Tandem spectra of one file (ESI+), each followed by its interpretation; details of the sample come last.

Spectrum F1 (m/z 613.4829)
95.0856 13 C7H11+
107.0855 7 C8H11+
109.1029 11
121.0996 11
131.0840 9
133.0991 8
135.1177 10
145.0994 8
147.1174 12 C11H15+
149.1307 8
159.1171 12 C12H15+
161.1337 6
163.1466 7
173.1317 12 C13H17+
175.1481 6 C13H19+
201.1604 6
241.1969 7
243.2090 6 C18H27+
259.2057 12 C18H27O+
261.2199 26 C18H29O+
299.2372 6 C21H31O+
333.2429 10 C21H33O3+
335.2593 52 C21H35O3+
336.2600 11
337.2742 14 C21H37O3+
595.4705 12 C39H63O4+
596.4751 9
613.4849 100 C39H65O5+ precursor
Result: Likely formula C39H64O5 ([M+H]+, ion C39H65O5+). Likely class: Glycerolipids. RT 9.3 min.

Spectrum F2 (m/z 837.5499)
184.0738 11 C9H12O4+•
239.2360 5 C16H31O+
265.2538 4 C18H33O+
575.5027 6 C37H67O4+
576.5136 3
577.5189 100 C37H69O4+
578.5224 44
579.5272 9
655.4899 3
779.4904 4
Result: Likely formula C43H81O13P ([M+H]+, ion C43H82O13P+). Likely class: Glycerophospholipids. RT 8.7 min.

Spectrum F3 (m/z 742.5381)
164.0072 5
184.0732 6 C5H15NO4P+
263.2377 5 C18H31O+
265.2523 7 C18H33O+
306.2763 5
308.2926 5 C20H38NO+
337.2758 4
339.2885 4
575.5063 3
576.5084 4
599.5003 6 C39H67O4+
601.5189 100 C39H69O4+
602.5240 43
603.5343 52 C39H71O4+
604.5368 13
605.5471 10 C39H73O4+
739.5035 3
Result: Ion formula C41H77NO8P+; adduct and structure open. Likely class: Glycerophospholipids. RT 8.7 min.

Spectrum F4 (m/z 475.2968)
147.1133 3
175.0151 5 C6H8O4P+
251.0462 81 C12H12O4P+
252.0511 12
307.1089 93 C16H20O4P+
308.1117 21
363.1718 100 C20H28O4P+
364.1746 15
365.1791 4
419.2289 7
Result: Likely formula C28H43O4P ([M+H]+, ion C28H44O4P+). RT 8.3 min.
Chance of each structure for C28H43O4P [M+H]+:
  bis(2,4-ditert-butylphenyl) hydrogen phosphate, CC(C)(C)c1ccc(OP(=O)(O)Oc2ccc(C(C)(C)C)cc2C(C)(C)C)c(C(C)(C)C)c1, p=30%
  bis(2,6-ditert-butylphenyl) hydrogen phosphate, CC(C)(C)c1cccc(C(C)(C)C)c1OP(=O)(O)Oc1c(C(C)(C)C)cccc1C(C)(C)C, p=7%
  CC(C)(C)CC(C)(C)c1ccc(OP(=O)(O)Oc2ccc(C(C)(C)CC(C)(C)C)cc2)cc1, p=4%
  bis(3,5-ditert-butylphenyl) hydrogen phosphate, CC(C)(C)c1cc(OP(=O)(O)Oc2cc(C(C)(C)C)cc(C(C)(C)C)c2)cc(C(C)(C)C)c1, p=3%
  none of these, p=56%

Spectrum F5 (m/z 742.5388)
263.2364 5 C18H31O+
265.2525 6 C18H33O+
308.2947 5 C20H38NO+
339.2881 4
601.5198 100 C39H69O4+
602.5225 46
603.5304 14 C39H71O4+
604.5348 3
Result: Lipid: PE 36:3 (C41H76NO8P, [M+H]+). RT 9.3 min.

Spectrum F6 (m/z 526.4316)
89.0600 65
133.0860 100
134.0865 17
177.1121 44
184.0758 16
221.1350 24
239.1490 14 C10H23O6+
327.2002 77 C14H31O8+
328.2076 25
Result: Likely formula C27H56O8 ([M+NH4]+, ion C27H60NO8+). Likely class: Organooxygen compounds. RT 8.1 min.
Chance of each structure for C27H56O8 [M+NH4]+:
  CCCCCCCCCCCCCOCCOCCOCCOCCOCCOCCOCCO, p=19%
  CCCCCCCCCCCC(C)OCCOCCOCCOCCOCCOCCOCCO (in silico), p=10%
  none of these, p=71%

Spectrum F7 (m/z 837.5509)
184.0734 24 C9H12O4+•
185.0779 3
239.2377 5 C16H31O+
265.2539 3
313.2732 3
575.5067 3
577.5201 100 C37H69O4+
578.5229 40
579.5322 7 C37H71O4+
Result: Likely formula C43H81O13P ([M+H]+, ion C43H82O13P+). Likely class: Glycerophospholipids. RT 9.2 min.

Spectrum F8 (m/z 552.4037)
104.1072 18 C5H14NO+
125.0001 9 C2H6O4P+
184.0731 100 C5H15NO4P+
185.0750 12
258.1197 6
369.3382 6
534.3820 5
552.4013 32 C28H59NO7P+ precursor
Result: Lipid: LPC 20:0 (C28H58NO7P, [M+H]+). Branching and the place of the chain on the backbone are not determined. RT 8.3 min.

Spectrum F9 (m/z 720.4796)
184.0728 100 C5H15NO4P+
185.0757 5
239.2368 4 C16H31O+
577.5158 29
578.5233 12
579.5267 4
720.4799 13 C37H71NO10P+ precursor
Result: Lipid PS 31:1 (C37H70NO10P, [M+H]+); chains and positions are not fixed. RT 8.3 min.

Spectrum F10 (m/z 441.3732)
107.0859 31 C8H11+
109.1005 30 C8H13+
119.0852 45 C9H11+
121.1016 53 C9H13+
123.1167 24 C9H15+
133.1010 100 C10H13+
135.1167 44 C10H15+
145.1024 25
147.1165 48 C11H15+
149.1332 30 C11H17+
159.1170 35 C12H15+
161.1315 42 C12H17+
163.1475 24 C12H19+
173.1312 27 C13H17+
175.1479 30 C13H19+
177.1635 30 C13H21+
187.1465 22
189.1624 67 C14H21+
191.1788 26 C14H23+
201.1637 32 C15H21+
203.1786 75 C15H23+
215.1801 50 C16H23+
243.2087 32
269.2255 28 C20H29+
423.3643 66
424.3645 25
438.5058 27
441.3725 20 C30H49O2+ precursor
Result: Ion formula C30H49O2+; adduct and structure open. Likely class: Prenol lipids. RT 8.4 min.

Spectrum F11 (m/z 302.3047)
106.0849 8
258.2802 4 C16H36NO+
284.2929 13 C18H38NO+
302.3047 100 C18H40NO2+ precursor
Result: Ion formula C18H40NO2+; adduct and structure open. RT 6.5 min.

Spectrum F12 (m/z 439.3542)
88.0390 5 C3H6NO2+
105.0665 9 C3H9N2O2+
107.0836 5
109.1028 7
111.0847 5
121.1023 9
129.1025 12 C6H13N2O+
136.9295 5
157.1006 9 C12H13+
158.0810 100 C7H12NO3+
159.0858 11
173.1317 6 C13H17+
175.1084 50 C7H15N2O3+
176.1091 6
306.2832 7
351.2989 12 C21H39N2O2+
352.2831 16 C21H38NO3+
353.2906 6
421.3472 6
Result: Likely formula C25H46N2O4 ([M+H]+, ion C25H47N2O4+). Likely class: Carboxylic acids and derivatives. RT 8.3 min.

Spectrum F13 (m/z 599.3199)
98.9848 3
155.0114 13
173.0198 3
261.0358 4
265.2522 6 C18H33O+
339.2898 100 C21H39O3+
340.2939 24
Result: Likely formula C27H51O12P ([M+H]+, ion C27H52O12P+). Likely class: Glycerophospholipids. RT 7.0 min.

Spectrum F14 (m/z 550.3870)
86.0963 3
104.1071 26 C5H14NO+
124.9993 6 C2H6O4P+
184.0728 100 C5H15NO4P+
185.0742 5
258.1078 5
367.3228 6
532.3736 6 C28H55NO6P+
550.3887 33 C28H57NO7P+ precursor
Result: Lipid: LPC 20:1 (C28H56NO7P, [M+H]+). The chain is known only by its carbons and double bonds. RT 7.8 min.

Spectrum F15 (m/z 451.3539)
88.0374 5
95.0860 7 C7H11+
105.0674 23
126.0913 8 C7H12NO+
143.1169 30 C7H15N2O+
171.1114 9
172.0971 100 C8H14NO3+
173.0997 12
189.1232 51 C8H17N2O3+
304.2590 5
321.2930 7
349.2861 28 C21H37N2O2+
350.2696 21 C21H36NO3+
367.2927 6 C21H39N2O3+
Result: Likely formula C26H46N2O4 ([M+H]+, ion C26H47N2O4+). Likely class: Carboxylic acids and derivatives. RT 8.1 min.

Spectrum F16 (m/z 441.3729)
95.0859 28 C7H11+
107.0854 32 C8H11+
109.1003 38 C8H13+
119.0855 43 C9H11+
121.1008 42 C9H13+
133.1005 100 C10H13+
135.1167 61 C10H15+
145.0997 21
147.1162 50 C11H15+
149.1313 26 C11H17+
159.1159 39 C12H15+
161.1324 47 C12H17+
163.1469 33 C12H19+
173.1323 41 C13H17+
175.1471 33 C13H19+
177.1634 32 C13H21+
187.1481 30 C14H19+
189.1631 65 C14H21+
199.1469 20 C15H19+
201.1644 39 C15H21+
203.1787 72 C15H23+
215.1797 45 C16H23+
217.1956 24 C16H25+
243.2104 31 C18H27+
269.2263 34 C20H29+
405.3546 20
423.3626 72 C30H47O+
424.3659 25
Result: Ion formula C30H49O2+; adduct and structure open. Likely class: Prenol lipids. RT 7.5 min.

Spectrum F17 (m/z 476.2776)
95.0863 8 C7H11+
98.9844 3
107.0852 4 C8H11+
109.1005 5 C8H13+
119.0852 3
121.1012 7 C9H13+
133.1016 4
147.1174 5 C11H15+
216.0638 3
261.2180 7
262.2245 3
304.2634 19 C20H34NO+
305.2649 5
335.2579 100 C21H35O3+
336.2620 24
337.2665 4
Result: lysophosphatidylethanolamine; LPE 18:3; C23H42NO7P; [M+H]+. The chain is known only by its carbons and double bonds. RT 6.5 min.

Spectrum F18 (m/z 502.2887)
120.9638 8
195.0047 24
308.9459 4
313.2687 4
314.2731 4
339.2910 39 C21H39O3+
340.2909 7
379.2857 6
441.2372 17 C21H39NaO6P+
459.2501 100 C21H41NaO7P+
460.2481 27
461.2521 5
475.2131 34
476.2179 11
493.2319 4
502.2854 12 C23H46NNaO7P+ precursor
Result: Likely formula C23H46NO7P ([M+Na]+, ion C23H46NNaO7P+). Likely class: Glycerophospholipids. RT 7.2 min.

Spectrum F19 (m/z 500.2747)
120.9665 9
145.9972 3
164.0094 3
195.0003 13
210.9646 4
337.2091 7
337.2725 27
338.2101 4
338.2781 4
359.2543 4
377.2639 8 C21H38NaO4+
439.2218 18 C21H37NaO6P+
455.1889 7
457.2323 100 C21H39NaO7P+
458.2350 22
459.2416 6
473.1975 60
474.1986 15
500.2748 7 C23H44NNaO7P+ precursor
Result: Likely formula C23H44NO7P ([M+Na]+, ion C23H44NNaO7P+). Likely class: Glycerophospholipids. RT 6.8 min.

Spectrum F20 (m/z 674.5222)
230.2105 8 C13H28NO2+
247.2424 4 C18H31+
264.2687 8 C18H34N+
282.2791 19 C18H36NO+
283.2822 3
476.4468 7 C31H58NO2+
494.4570 100 C31H60NO3+
495.4607 34
496.4646 6
512.4688 23 C31H62NO4+
513.4687 8 C35H61O2+
Result: Likely formula C37H71NO9 ([M+H]+, ion C37H72NO9+). Likely class: Sphingolipids. RT 9.3 min.

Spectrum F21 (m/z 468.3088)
86.0965 5 C5H12N+
104.1069 27 C5H14NO+
125.0000 6 C2H6O4P+
184.0722 100 C5H15NO4P+
185.0779 8
258.1121 4
285.2477 5
335.1862 4
468.3064 18 C22H47NO7P+ precursor
Result: [M+H]+ of LPC 14:0, C22H46NO7P (rule-based lipid annotation). RT 6.4 min.

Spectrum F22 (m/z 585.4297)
107.0844 19 C8H11+
119.0845 33 C9H11+
121.1007 32 C9H13+
133.1011 44 C10H13+
135.1148 20
143.0855 22 C11H11+
145.1011 76 C11H13+
157.1001 49 C12H13+
158.1072 19
159.1163 38 C12H15+
165.0912 42 C10H13O2+
171.1164 35 C13H15+
173.1327 42 C13H17+
175.1462 33
183.1164 19 C14H15+
185.1306 19
187.1471 25 C14H19+
197.1309 28
203.1423 28 C14H19O+
209.1315 27 C16H17+
221.1527 55 C14H21O2+
223.1506 28
352.2396 54 C24H32O2+•
353.2450 25
365.2491 28 C25H33O2+
404.3065 28 C29H40O+•
504.3593 100 C34H48O3+•
505.3622 33
Result: Best ion formula, uncertain: C40H57O3+. RT 9.4 min.
Chance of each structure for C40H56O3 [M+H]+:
  Antheraxanthin, CC(C=CC=C(C)C=CC1=C(C)CC(O)CC1(C)C)=CC=CC=C(C)C=CC=C(C)C=CC12OC1(C)CC(O)CC2(C)C, p=14%
  capsanthin, CC(C=CC=C(C)C=CC(=O)C1(C)CC(O)CC1(C)C)=CC=CC=C(C)C=CC=C(C)C=CC1=C(C)CC(O)CC1(C)C, p=8%
  Flavoxanthin, CC(C=CC=C(C)C=CC1C(C)=CC(O)CC1(C)C)=CC=CC=C(C)C=CC=C(C)C1C=C2C(C)(C)CC(O)CC2(C)O1, p=4%
  none of these, p=74%

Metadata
Source given for the study: food metagenome
Instrument: maXis
Study design: Global FoodOmics survey of grain, nut, seed and legume foods, each extracted with ethanol and profiled by untargeted LC-MS/MS. The runs compare food types; no intervention is applied.
Preparation in this study: Standard ethanol extraction; C18 reversed-phase UHPLC; Bruker maXis Impact QTOF, positive polarity LC-MS/MS.
Run details: extract: ethanol; method: C18 RP-UHPLC, positive mode, maXis Impact; material: black lentil
Data set: GFOP - Food - Plate11 grain nut
